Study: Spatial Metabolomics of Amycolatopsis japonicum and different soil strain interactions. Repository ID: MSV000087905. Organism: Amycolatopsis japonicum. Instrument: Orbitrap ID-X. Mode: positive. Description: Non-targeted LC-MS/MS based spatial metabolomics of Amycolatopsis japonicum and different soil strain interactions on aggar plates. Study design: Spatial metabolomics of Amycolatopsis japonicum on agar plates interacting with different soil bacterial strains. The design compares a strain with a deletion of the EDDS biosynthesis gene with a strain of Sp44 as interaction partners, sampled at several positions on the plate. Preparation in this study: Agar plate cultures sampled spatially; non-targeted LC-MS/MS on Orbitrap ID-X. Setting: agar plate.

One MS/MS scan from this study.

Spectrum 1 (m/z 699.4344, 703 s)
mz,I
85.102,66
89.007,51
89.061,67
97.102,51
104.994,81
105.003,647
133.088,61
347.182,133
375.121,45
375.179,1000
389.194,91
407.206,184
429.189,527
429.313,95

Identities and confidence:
1 (699.4344): No annotation.
